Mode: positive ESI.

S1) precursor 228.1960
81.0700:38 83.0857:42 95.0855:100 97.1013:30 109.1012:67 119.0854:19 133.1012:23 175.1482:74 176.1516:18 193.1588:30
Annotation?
The ion is C13H26NO2+. Class: Fatty Acyls. Confidence 1.00. Retention 12.2 min.
Peak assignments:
  193.1588 C13H21O+ (loss of H2O + NH3)
  175.1482 C13H19+ (loss of 2 H2O + NH3)
  133.1012 C10H13+ (loss of C3H13NO2)
  119.0854 C9H11+
  109.1012 C8H13+
  97.1013 C7H13+
  95.0855 C7H11+
  83.0857 C6H11+
  81.0700 C6H9+

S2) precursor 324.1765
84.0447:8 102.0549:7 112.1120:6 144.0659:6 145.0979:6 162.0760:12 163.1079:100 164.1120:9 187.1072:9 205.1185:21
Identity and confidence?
The ion is C12H26N3O7+. Class: Organooxygen compounds. Confidence 0.99. Retention 9.5 min.
Peak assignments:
  205.1185 C8H17N2O4+
  187.1072 C8H15N2O3+
  163.1079 C6H15N2O3+
  162.0760 C6H12NO4+
  145.0979 C6H13N2O2+
  144.0659 C6H10NO3+
  112.1120 C7H14N+
  102.0549 C4H8NO2+
  84.0447 C4H6NO+

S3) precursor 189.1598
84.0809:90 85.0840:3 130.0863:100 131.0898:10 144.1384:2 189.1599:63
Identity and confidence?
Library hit: Nepsilon,nepsilon,nepsilon-trimethyllysine; C9H20N2O2; [M+H]+; C(CCC[N+](C)(C)C)C(N)C(=O)[O-]. Retention 7.4 min.
Peak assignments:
  189.1599 C9H21N2O2+ (precursor)
  144.1384 C8H18NO+ (loss of CH3NO)
  130.0863 C6H12NO2+ (loss of C3H9N)
  84.0809 C5H10N+

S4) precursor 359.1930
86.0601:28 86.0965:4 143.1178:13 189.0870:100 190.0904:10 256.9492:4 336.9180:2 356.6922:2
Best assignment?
Likely formula C15H26N4O6 ([M+H]+, ion C15H27N4O6+). Class: Carboxylic acids and derivatives. Confidence 0.99. Retention 5.6 min.
Peak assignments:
  189.0870 C7H13N2O4+
  143.1178 C7H15N2O+
  86.0601 C4H8NO+
Ranked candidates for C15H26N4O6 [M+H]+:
  CC(C)CC(NC(=O)CN)C(=O)N1CC(O)CC1C(=O)NCC(=O)O (in silico) (10%)
  CCC(C)C(NC(=O)CN)C(=O)N1CC(O)CC1C(=O)NCC(=O)O (in silico) (4%)
  other (86%)

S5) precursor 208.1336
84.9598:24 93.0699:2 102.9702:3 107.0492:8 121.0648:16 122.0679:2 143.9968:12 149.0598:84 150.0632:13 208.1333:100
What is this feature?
The ion is C12H18NO2+. Confidence 1.00. Retention 12.2 min.
Peak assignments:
  208.1333 C12H18NO2+ (precursor)
  149.0598 C9H9O2+ (loss of C3H9N)
  121.0648 C8H9O+ (loss of C4H9NO)
  107.0492 C7H7O+
Ranked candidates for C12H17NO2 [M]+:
  Phenylalanine betaine, C[N+](C)(C)C(Cc1ccccc1)C(=O)[O-] (12%)
  other (88%)

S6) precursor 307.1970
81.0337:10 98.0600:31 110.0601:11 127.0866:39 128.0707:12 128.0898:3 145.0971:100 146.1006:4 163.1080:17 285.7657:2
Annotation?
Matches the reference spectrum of Nebramine. Formula C12H26N4O5, ion [M+H]+, structure C1(N)CC(O)C(CN)OC1OC1C(N)CC(N)C(O)C1O. Compound class: Organic oxygen compounds / Organooxygen compounds. Retention 9.3 min.
Peak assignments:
  163.1080 C6H15N2O3+
  145.0971 C6H13N2O2+
  128.0707 C6H10NO2+
  127.0866 C6H11N2O+
  110.0601 C6H8NO+
  98.0600 C5H8NO+
  81.0337 C5H5O+

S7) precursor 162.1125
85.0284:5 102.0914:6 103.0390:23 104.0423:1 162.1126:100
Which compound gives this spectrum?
The ion is C7H16NO3+. Class: Organonitrogen compounds. Confidence 1.00. Retention 6.0 min.
Peak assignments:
  162.1126 C7H16NO3+ (precursor)
  103.0390 C4H7O3+ (loss of C3H9N)
  102.0914 C5H12NO+ (loss of C2H4O2)
  85.0284 C4H5O2+ (loss of C3H11NO)

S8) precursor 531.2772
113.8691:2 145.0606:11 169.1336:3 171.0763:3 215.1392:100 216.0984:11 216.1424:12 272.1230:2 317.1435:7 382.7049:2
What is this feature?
Likely formula C22H38N6O9 ([M+H]+, ion C22H39N6O9+). Class: Carboxylic acids and derivatives. Confidence 0.95. Retention 5.4 min.
Peak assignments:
  216.0984 C8H14N3O4+
  215.1392 C10H19N2O3+
  145.0606 C5H9N2O3+

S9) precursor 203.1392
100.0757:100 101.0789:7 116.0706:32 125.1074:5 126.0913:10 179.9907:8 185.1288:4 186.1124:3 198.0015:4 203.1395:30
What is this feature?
The ion is C9H19N2O3+. Confidence 0.99. Retention 5.6 min.
Peak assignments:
  203.1395 C9H19N2O3+ (precursor)
  185.1288 C9H17N2O2+ (loss of H2O)
  126.0913 C7H12NO+ (loss of C2H7NO2)
  125.1074 C7H13N2+ (loss of C2H6O3)
  116.0706 C5H10NO2+ (loss of C4H9NO)
  100.0757 C5H10NO+

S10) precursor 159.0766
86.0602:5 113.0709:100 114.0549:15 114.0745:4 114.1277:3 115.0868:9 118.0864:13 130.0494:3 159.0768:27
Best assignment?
The ion is C6H11N2O3+. Confidence 1.00. Retention 5.5 min.
Peak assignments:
  159.0768 C6H11N2O3+ (precursor)
  115.0868 C5H11N2O+ (loss of CO2)
  114.0549 C5H8NO2+ (loss of CH3NO)
  113.0709 C5H9N2O+ (loss of CH2O2)
  86.0602 C4H8NO+ (loss of C2H3NO2)

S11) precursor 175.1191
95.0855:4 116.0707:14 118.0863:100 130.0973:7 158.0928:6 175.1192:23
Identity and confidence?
Likely formula C6H14N4O2 ([M+H]+, ion C6H15N4O2+). Class: Carboxylic acids and derivatives. Confidence 0.98. Retention 10.2 min.
Peak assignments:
  175.1192 C6H15N4O2+ (precursor)
  158.0928 C6H12N3O2+ (loss of NH3)
  130.0973 C5H12N3O+ (loss of CH3NO)
  118.0863 C5H12NO2+ (loss of CH3N3)
  116.0707 C5H10NO2+ (loss of CH5N3)
Ranked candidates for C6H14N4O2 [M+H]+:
  Arginine, NC(N)=NCCCC(N)C(=O)O (20%)
  2-[[amino(hydrazinyl)methylidene]amino]pentanoic acid, CCCC(N=C(N)NN)C(=O)O (6%)
  other (74%)

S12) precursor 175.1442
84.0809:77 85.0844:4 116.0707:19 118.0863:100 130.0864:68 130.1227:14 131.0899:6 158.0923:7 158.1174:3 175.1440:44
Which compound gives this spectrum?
The ion is C8H19N2O2+. Class: Carboxylic acids and derivatives. Confidence 1.00. Retention 6.9 min.
Peak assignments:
  175.1440 C8H19N2O2+ (precursor)
  130.1227 C7H16NO+ (loss of CH3NO)
  130.0864 C6H12NO2+ (loss of C2H7N)
  118.0863 C5H12NO2+ (loss of C3H7N)
  116.0707 C5H10NO2+ (loss of C3H9N)
  84.0809 C5H10N+ (loss of C3H9NO2)

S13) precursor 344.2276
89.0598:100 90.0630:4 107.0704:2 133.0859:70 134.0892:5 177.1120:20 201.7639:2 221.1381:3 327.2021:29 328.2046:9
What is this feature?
[M+NH4]+ of C14H30O8: heptaethylene glycol, OCCOCCOCCOCCOCCOCCOCCO, or an isomer much like it. Confidence 0.98. Retention 12.2 min.
Peak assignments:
  327.2021 C14H31O8+ (loss of NH3)
  177.1120 C8H17O4+
  133.0859 C6H13O3+
  89.0598 C4H9O2+
Ranked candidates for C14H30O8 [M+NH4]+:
  heptaethylene glycol, OCCOCCOCCOCCOCCOCCOCCO (48%)
  other (52%)

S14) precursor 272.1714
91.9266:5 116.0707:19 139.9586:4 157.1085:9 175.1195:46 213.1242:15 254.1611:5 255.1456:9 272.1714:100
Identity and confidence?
Likely formula C11H21N5O3 ([M+H]+, ion C11H22N5O3+). Class: Carboxylic acids and derivatives. Confidence 0.98. Retention 6.7 min.
Peak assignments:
  272.1714 C11H22N5O3+ (precursor)
  255.1456 C11H19N4O3+ (loss of NH3)
  254.1611 C11H20N5O2+ (loss of H2O)
  213.1242 C10H17N2O3+ (loss of CH5N3)
  175.1195 C6H15N4O2+ (loss of C5H7NO)
  157.1085 C6H13N4O+
  116.0707 C5H10NO2+
Ranked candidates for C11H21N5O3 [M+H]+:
  NC(N)=NCCCC(N)C(=O)N1CCCC1C(=O)O (45%)
  other (55%)

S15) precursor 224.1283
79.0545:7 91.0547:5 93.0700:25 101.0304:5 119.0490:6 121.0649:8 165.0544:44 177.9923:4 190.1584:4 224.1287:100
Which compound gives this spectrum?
The ion is C12H18NO3+. Confidence 1.00. Retention 10.7 min.
Peak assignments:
  224.1287 C12H18NO3+ (precursor)
  165.0544 C9H9O3+ (loss of C3H9N)
  121.0649 C8H9O+
  119.0490 C8H7O+
  93.0700 C7H9+
  91.0547 C7H7+
  79.0545 C6H7+
Ranked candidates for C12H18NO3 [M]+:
  tyrosine betaine, C[N+](C)(C)C(Cc1ccc(O)cc1)C(=O)O (10%)
  C[N+](C)(C)CC(OC(=O)O)c1ccccc1 (in silico) (5%)
  other (85%)

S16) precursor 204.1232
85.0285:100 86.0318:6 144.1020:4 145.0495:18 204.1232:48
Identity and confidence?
The ion is C9H18NO4+. Class: Carboxylic acids and derivatives. Confidence 1.00. Retention 5.9 min.
Peak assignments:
  204.1232 C9H18NO4+ (precursor)
  145.0495 C6H9O4+ (loss of C3H9N)
  85.0285 C4H5O2+

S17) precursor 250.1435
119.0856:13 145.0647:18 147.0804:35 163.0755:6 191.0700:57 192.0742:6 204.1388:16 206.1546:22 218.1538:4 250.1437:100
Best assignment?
The ion is C14H20NO3+. Confidence 0.99. Retention 12.2 min.
Peak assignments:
  250.1437 C14H20NO3+ (precursor)
  206.1546 C13H20NO+ (loss of CO2)
  204.1388 C13H18NO+ (loss of CH2O2)
  191.0700 C11H11O3+ (loss of C3H9N)
  163.0755 C10H11O2+ (loss of C4H9NO)
  147.0804 C10H11O+
  145.0647 C10H9O+
  119.0856 C9H11+

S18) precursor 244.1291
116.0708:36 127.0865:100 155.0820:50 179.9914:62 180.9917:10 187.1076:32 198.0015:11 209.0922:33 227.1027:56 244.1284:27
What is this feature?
Likely formula C10H17N3O4 ([M+H]+, ion C10H18N3O4+). Confidence 0.92. Retention 5.7 min.
Peak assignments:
  244.1284 C10H18N3O4+ (precursor)
  227.1027 C10H15N2O4+ (loss of NH3)
  209.0922 C10H13N2O3+ (loss of H2O + NH3)
  187.1076 C8H15N2O3+ (loss of C2H3NO)
  155.0820 C7H11N2O2+ (loss of C3H7NO2)
  127.0865 C6H11N2O+
  116.0708 C5H10NO2+
Ranked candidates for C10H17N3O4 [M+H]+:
  Gly-Pro-Ala, CC(NC(=O)C1CCCN1C(=O)CN)C(=O)O (41%)
  other (59%)

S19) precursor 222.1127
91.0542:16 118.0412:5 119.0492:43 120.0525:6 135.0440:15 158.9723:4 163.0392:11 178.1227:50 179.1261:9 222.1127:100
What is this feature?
The ion is C12H16NO3+. Confidence 1.00. Retention 6.0 min.
Peak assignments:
  222.1127 C12H16NO3+ (precursor)
  178.1227 C11H16NO+ (loss of CO2)
  163.0392 C9H7O3+ (loss of C3H9N)
  135.0440 C8H7O2+ (loss of C4H9NO)
  119.0492 C8H7O+
  91.0542 C7H7+

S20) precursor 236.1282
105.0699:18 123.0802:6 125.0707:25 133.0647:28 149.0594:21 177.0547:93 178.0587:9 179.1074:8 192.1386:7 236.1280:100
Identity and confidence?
The ion is C13H18NO3+. Confidence 1.00. Retention 12.2 min.
Peak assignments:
  236.1280 C13H18NO3+ (precursor)
  192.1386 C12H18NO+ (loss of CO2)
  179.1074 C11H15O2+ (loss of C2H3NO)
  177.0547 C10H9O3+ (loss of C3H9N)
  149.0594 C9H9O2+ (loss of C4H9NO)
  133.0647 C9H9O+
  123.0802 C8H11O+
  105.0699 C8H9+

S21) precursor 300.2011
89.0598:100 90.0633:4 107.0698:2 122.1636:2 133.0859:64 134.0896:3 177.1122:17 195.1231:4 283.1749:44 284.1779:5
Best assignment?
[M+NH4]+ of C12H26O7: Hexaethylene glycol, OCCOCCOCCOCCOCCOCCO, or an isomer much like it. Confidence 0.94. Retention 12.2 min.
Peak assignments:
  283.1749 C12H27O7+ (loss of NH3)
  133.0859 C6H13O3+
  89.0598 C4H9O2+
Ranked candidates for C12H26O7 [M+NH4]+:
  Hexaethylene glycol, OCCOCCOCCOCCOCCOCCO (47%)
  other (53%)

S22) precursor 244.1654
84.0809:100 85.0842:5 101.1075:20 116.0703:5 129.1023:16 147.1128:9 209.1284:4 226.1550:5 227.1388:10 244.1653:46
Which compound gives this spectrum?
Formula C11H21N3O3, ion [M+H]+. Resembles Lysylproline (NCCCCC(N)C(=O)N1CCCC1C(=O)O) but not peak for peak; possibly an isomer. Retention 6.8 min.
Peak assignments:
  244.1653 C11H22N3O3+ (precursor)
  227.1388 C11H19N2O3+ (loss of NH3)
  226.1550 C11H20N3O2+ (loss of H2O)
  209.1284 C11H17N2O2+ (loss of H2O + NH3)
  147.1128 C6H15N2O2+ (loss of C5H7NO)
  129.1023 C6H13N2O+
  116.0703 C5H10NO2+
  101.1075 C5H13N2+
  84.0809 C5H10N+

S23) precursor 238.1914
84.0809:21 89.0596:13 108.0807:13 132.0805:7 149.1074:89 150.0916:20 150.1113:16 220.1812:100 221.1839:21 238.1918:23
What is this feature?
The ion is C13H24N3O+. Confidence 0.95. Retention 6.4 min.
Peak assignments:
  238.1918 C13H24N3O+ (precursor)
  220.1812 C13H22N3+ (loss of H2O)
  150.0916 C9H12NO+ (loss of C4H12N2)
  149.1074 C9H13N2+ (loss of C4H11NO)
  108.0807 C7H10N+
  84.0809 C5H10N+

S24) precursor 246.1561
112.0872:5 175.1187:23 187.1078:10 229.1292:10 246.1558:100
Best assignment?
Likely formula C9H19N5O3 ([M+H]+, ion C9H20N5O3+). Class: Carboxylic acids and derivatives. Confidence 0.93. Retention 6.5 min.
Peak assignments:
  246.1558 C9H20N5O3+ (precursor)
  229.1292 C9H17N4O3+ (loss of NH3)
  187.1078 C8H15N2O3+ (loss of CH5N3)
  175.1187 C6H15N4O2+ (loss of C3H5NO)
  112.0872 C5H10N3+
Ranked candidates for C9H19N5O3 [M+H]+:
  beta-Alanyl-arginine, N=C(N)NCCCC(NC(=O)CCN)C(=O)O (38%)
  Arginylalanine, CC(NC(=O)C(N)CCCNC(=N)N)C(=O)O (14%)
  alanylarginine, CC(N)C(=O)NC(CCCN=C(N)N)C(=O)O (13%)
  CC(NC(CCCN=C(N)N)C(=O)O)C(N)=O (4%)
  other (31%)

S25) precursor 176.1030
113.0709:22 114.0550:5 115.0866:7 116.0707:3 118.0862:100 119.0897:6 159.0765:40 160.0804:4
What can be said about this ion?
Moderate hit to Citrulline, NC(=O)NCCCC(N)C(=O)O; C6H13N3O3 as [M+H]+. The formula is firmer than the structure. Retention 5.6 min.
Peak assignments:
  159.0765 C6H11N2O3+ (loss of NH3)
  118.0862 C5H12NO2+ (loss of CH2N2O)
  116.0707 C5H10NO2+ (loss of CH4N2O)
  115.0866 C5H11N2O+ (loss of CH3NO2)
  114.0550 C5H8NO2+ (loss of CH6N2O)
  113.0709 C5H9N2O+ (loss of CH5NO2)

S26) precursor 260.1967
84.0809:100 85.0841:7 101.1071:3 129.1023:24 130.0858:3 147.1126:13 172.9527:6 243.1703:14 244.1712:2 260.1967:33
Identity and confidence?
[M+H]+, C12H25N3O3, C(C)(C)CC(NC(=O)C(N)CCCCN)C(=O)O, H-Lys-Leu-OH [level 2] Isomers are not excluded. Retention 6.1 min.
Peak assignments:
  260.1967 C12H26N3O3+ (precursor)
  243.1703 C12H23N2O3+ (loss of NH3)
  147.1126 C6H15N2O2+
  130.0858 C6H12NO2+
  129.1023 C6H13N2O+
  101.1071 C5H13N2+
  84.0809 C5H10N+

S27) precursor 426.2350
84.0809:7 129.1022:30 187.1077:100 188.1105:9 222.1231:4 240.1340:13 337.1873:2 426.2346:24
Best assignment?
Likely formula C19H31N5O6 ([M+H]+, ion C19H32N5O6+). Confidence 0.97. Retention 6.2 min.
Peak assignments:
  426.2346 C19H32N5O6+ (precursor)
  240.1340 C11H18N3O3+
  187.1077 C8H15N2O3+
  129.1022 C6H13N2O+
  84.0809 C5H10N+
Ranked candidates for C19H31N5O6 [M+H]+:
  CC(NC(=O)C1CCCN1C(=O)C(CCCCN)NC(=O)C1CCC(=O)N1)C(=O)O (in silico) (20%)
  other (80%)

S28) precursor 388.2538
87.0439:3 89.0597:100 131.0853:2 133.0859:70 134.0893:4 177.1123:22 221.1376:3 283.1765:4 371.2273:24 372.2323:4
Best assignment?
[M+NH4]+ of C16H34O9: Octaethylene glycol, OCCOCCOCCOCCOCCOCCOCCOCCO, or an isomer much like it. Confidence 0.92. Retention 12.3 min.
Peak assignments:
  371.2273 C16H35O9+ (loss of NH3)
  177.1123 C8H17O4+
  133.0859 C6H13O3+
  89.0597 C4H9O2+
Ranked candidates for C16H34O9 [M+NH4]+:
  Octaethylene glycol, OCCOCCOCCOCCOCCOCCOCCOCCO (45%)
  other (55%)

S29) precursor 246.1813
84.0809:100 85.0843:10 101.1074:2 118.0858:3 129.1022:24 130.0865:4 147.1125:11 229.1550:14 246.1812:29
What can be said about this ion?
Likely formula C11H23N3O3 ([M+H]+, ion C11H24N3O3+). Class: Carboxylic acids and derivatives. Confidence 0.98. Retention 6.3 min.
Peak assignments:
  246.1812 C11H24N3O3+ (precursor)
  229.1550 C11H21N2O3+ (loss of NH3)
  147.1125 C6H15N2O2+ (loss of C5H9NO)
  129.1022 C6H13N2O+
  84.0809 C5H10N+
Ranked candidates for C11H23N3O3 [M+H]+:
  Lysylvaline, CC(C)C(NC(=O)C(N)CCCCN)C(=O)O (30%)
  Valyllysine, CC(C)C(N)C(=O)NC(CCCCN)C(=O)O (5%)
  other (65%)

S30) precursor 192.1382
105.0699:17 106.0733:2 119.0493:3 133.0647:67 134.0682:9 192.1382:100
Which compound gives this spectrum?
The ion is C12H18NO+. Confidence 1.00. Retention 12.3 min.
Peak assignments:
  192.1382 C12H18NO+ (precursor)
  133.0647 C9H9O+ (loss of C3H9N)
  119.0493 C8H7O+ (loss of C4H11N)
  105.0699 C8H9+ (loss of C4H9NO)
Ranked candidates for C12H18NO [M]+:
  trimethyl-[2-(4-methylphenyl)-2-oxoethyl]azanium, Cc1ccc(C(=O)C[N+](C)(C)C)cc1 (28%)
  other (72%)

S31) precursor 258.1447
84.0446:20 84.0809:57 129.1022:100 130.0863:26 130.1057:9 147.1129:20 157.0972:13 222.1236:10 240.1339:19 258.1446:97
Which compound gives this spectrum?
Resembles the [M+H]+ spectrum of a known compound (NC(CCCCNC(=O)CCC(N)C(=O)O)C(=O)O, m/z 276.1554); the precursor differs by -H2O. That gives C11H20N3O4+. The formula is firmer than the structure. Retention 6.0 min.
Peak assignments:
  258.1446 C11H20N3O4+ (precursor)
  240.1339 C11H18N3O3+ (loss of H2O)
  147.1129 C6H15N2O2+
  130.0863 C6H12NO2+
  129.1022 C6H13N2O+
  84.0809 C5H10N+
  84.0446 C4H6NO+

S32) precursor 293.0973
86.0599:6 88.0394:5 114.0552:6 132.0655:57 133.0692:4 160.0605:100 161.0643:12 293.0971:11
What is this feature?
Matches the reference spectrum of EDTA. Formula C10H16N2O8, ion [M+H]+, structure C(=O)(O)CN(CCN(CC(=O)O)CC(=O)O)CC(=O)O. Retention 5.8 min.
Peak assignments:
  293.0971 C10H17N2O8+ (precursor)
  160.0605 C6H10NO4+ (*CCN(CC(=O)O)CC(=O)O)
  132.0655 C5H10NO3+
  114.0552 C5H8NO2+
  88.0394 C3H6NO2+
  86.0599 C4H8NO+

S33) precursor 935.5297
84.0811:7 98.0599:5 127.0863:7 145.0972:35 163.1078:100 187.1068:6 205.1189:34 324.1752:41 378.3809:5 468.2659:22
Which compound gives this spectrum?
The ion is C36H75N10O18+. Class: Organooxygen compounds. Confidence 1.00. Retention 9.5 min.
Peak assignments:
  324.1752 C24H22N+
  187.1068 C8H15N2O3+
  163.1078 C6H15N2O3+
  145.0972 C6H13N2O2+
  127.0863 C6H11N2O+
  98.0599 C5H8NO+
  84.0811 C5H10N+
Ranked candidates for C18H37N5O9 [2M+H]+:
  Tobramycin, NCC1OC(OC2C(N)CC(N)C(OC3OC(CO)C(O)C(N)C3O)C2O)C(N)CC1O (30%)
  other (70%)

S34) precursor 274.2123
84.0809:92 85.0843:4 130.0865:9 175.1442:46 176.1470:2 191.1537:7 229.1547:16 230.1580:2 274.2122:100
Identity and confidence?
Likely formula C13H27N3O3 ([M+H]+, ion C13H28N3O3+). Class: Carboxylic acids and derivatives. Confidence 0.93. Retention 6.9 min.
Peak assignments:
  274.2122 C13H28N3O3+ (precursor)
  229.1547 C11H21N2O3+ (loss of C2H7N)
  191.1537 C12H19N2+ (loss of CH9NO3)
  175.1442 C8H19N2O2+ (loss of C5H9NO)
  130.0865 C6H12NO2+
  84.0809 C5H10N+
Ranked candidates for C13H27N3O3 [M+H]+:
  CC(C)C(NC(=O)C(N)CCCCN(C)C)C(=O)O (in silico) (20%)
  other (80%)

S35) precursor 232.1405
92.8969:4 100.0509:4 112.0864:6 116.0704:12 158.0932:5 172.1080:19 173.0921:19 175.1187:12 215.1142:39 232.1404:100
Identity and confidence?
Likely formula C8H17N5O3 ([M+H]+, ion C8H18N5O3+). Class: Carboxylic acids and derivatives. Confidence 0.98. Retention 6.6 min.
Peak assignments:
  232.1404 C8H18N5O3+ (precursor)
  215.1142 C8H15N4O3+ (loss of NH3)
  175.1187 C6H15N4O2+ (loss of C2H3NO)
  173.0921 C7H13N2O3+ (loss of CH5N3)
  172.1080 C7H14N3O2+ (loss of CH4N2O)
  158.0932 C6H12N3O2+ (loss of C2H6N2O)
  116.0704 C5H10NO2+
  112.0864 C5H10N3+
  100.0509 C3H6N3O+
Ranked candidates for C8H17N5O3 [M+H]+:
  Gly-Arg, N=C(N)NCCCC(NC(=O)CN)C(=O)O (44%)
  Arginylglycine, N=C(N)NCCCC(N)C(=O)NCC(=O)O (5%)
  other (51%)

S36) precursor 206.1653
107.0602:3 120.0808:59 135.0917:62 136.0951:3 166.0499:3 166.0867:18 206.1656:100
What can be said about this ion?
The ion is C12H20N3+. Confidence 0.96. Retention 7.0 min.
Peak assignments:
  206.1656 C12H20N3+ (precursor)
  135.0917 C8H11N2+ (loss of C4H9N)
  120.0808 C8H10N+ (loss of C4H10N2)
  107.0602 C6H7N2+ (loss of C6H13N)

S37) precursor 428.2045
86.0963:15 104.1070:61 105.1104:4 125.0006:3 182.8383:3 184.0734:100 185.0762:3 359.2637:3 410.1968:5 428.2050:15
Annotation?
Lipid LPC 9:1;O2 (C17H34NO9P, [M+H]+); chains and positions are not fixed. Confidence 0.96. Retention 12.2 min.
Peak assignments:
  428.2050 C17H35NO9P+ (precursor)
  184.0734 C5H15NO4P+
  104.1070 C5H14NO+
  86.0963 C5H12N+

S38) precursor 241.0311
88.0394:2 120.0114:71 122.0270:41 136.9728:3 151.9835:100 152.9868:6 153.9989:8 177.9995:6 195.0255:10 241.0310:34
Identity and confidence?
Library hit: Cystine; C6H12N2O4S2; [M+H]+; NC(CSSCC(N)C(=O)O)C(=O)O. (Organic acids and derivatives / Carboxylic acids and derivatives). Retention 6.1 min.
Peak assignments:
  241.0310 C6H13N2O4S2+ (precursor)
  195.0255 C5H11N2O2S2+ (loss of CH2O2)
  177.9995 C5H8NO2S2+ (loss of CH5NO2)
  153.9989 C3H8NO2S2+ (loss of C3H5NO2)
  151.9835 C3H6NO2S2+ (loss of C3H7NO2)
  136.9728 C3H5O2S2+
  122.0270 C3H8NO2S+
  120.0114 C3H6NO2S+
  88.0394 C3H6NO2+

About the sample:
Organism: Homo sapiens
Acquired on: Q Exactive
Run details: treatment: tobramycin; extract: methanol, then water/methanol 4:1; aspergillus reads: absent; method: HILIC positive DDA Q Exactive; clinical group: cystic fibrosis; material: sputum
Data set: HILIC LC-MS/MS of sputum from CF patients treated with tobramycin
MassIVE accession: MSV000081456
